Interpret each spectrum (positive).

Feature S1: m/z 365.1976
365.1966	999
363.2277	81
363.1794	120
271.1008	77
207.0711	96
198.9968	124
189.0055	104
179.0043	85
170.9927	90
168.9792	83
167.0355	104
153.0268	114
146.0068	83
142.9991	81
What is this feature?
No annotation. RT = 10.7 min

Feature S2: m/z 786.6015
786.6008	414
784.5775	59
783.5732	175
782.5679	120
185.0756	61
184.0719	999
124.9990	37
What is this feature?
Level 3: PC 36:2 | C44H84NO8P | [M+H]+. RT = 10.8 min.
Peak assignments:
- 184.0719 C5H15NO4P+
- 786.6008 C44H85NO8P+ precursor

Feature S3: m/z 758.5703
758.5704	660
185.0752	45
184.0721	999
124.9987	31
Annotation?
Level 3: PC 34:2 | C42H80NO8P | [M+H]+. RT = 11.0 min.
Peak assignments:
- 184.0721 C5H15NO4P+
- 758.5704 C42H81NO8P+ precursor

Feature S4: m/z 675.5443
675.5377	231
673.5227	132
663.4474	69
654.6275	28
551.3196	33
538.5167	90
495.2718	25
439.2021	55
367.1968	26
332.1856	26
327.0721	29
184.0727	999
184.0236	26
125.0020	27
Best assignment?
sphingomyelin; SM 32:1;O2; C37H75N2O6P; [M+H]+. RT = 11.3 min.
Peak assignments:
- 184.0727 C5H15NO4P+
- 538.5167 C34H68NO3+ (C3H8NO3P lost)
- 675.5377 C37H76N2O6P+ precursor

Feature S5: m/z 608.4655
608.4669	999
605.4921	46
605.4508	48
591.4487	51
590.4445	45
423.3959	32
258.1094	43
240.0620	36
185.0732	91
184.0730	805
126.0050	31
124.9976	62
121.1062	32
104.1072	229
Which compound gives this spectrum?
[M+H]+ of LPC 24:0, C32H66NO7P (rule-based lipid annotation). RT = 11.4 min.
Peak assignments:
- 104.1072 C5H14NO+
- 240.0620 C7H15NO6P+
- 608.4669 C32H67NO7P+ precursor

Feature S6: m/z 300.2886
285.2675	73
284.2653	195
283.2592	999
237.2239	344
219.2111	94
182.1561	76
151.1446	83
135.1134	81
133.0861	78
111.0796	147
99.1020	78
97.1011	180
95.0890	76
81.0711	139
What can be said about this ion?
The ion is C18H38NO2+. RT = 11.5 min.
Peak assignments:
- 81.0711 C6H9+
- 97.1011 C7H13+
- 111.0796 C7H11O+ (C11H27NO lost)
- 219.2111 C16H27+ (C2H11NO2 lost)
- 283.2592 C18H35O2+ (NH3 lost)

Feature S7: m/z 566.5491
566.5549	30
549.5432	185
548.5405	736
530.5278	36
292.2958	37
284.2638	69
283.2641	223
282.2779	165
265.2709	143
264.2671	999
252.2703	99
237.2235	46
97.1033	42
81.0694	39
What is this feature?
ceramide; Cer 18:1;O2/18:0; C36H71NO3; [M+H]+. RT = 11.5 min.
Peak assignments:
- 264.2671 C18H34N+
- 282.2779 C18H36NO+
- 283.2641 C18H35O2+
- 548.5405 C36H70NO2+ (H2O lost)

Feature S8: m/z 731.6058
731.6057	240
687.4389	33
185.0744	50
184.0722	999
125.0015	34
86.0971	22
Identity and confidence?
[M+H]+ of SM 36:1;O2, C41H83N2O6P (rule-based lipid annotation). RT = 11.5 min.
Peak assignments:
- 184.0722 C5H15NO4P+
- 731.6057 C41H84N2O6P+ precursor

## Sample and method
Sample origin: Mus musculus
Mass spectrometer: maXis
Preparation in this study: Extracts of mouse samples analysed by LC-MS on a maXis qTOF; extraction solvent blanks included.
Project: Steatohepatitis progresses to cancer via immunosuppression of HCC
Tags: HCC, NAFLD, NASH
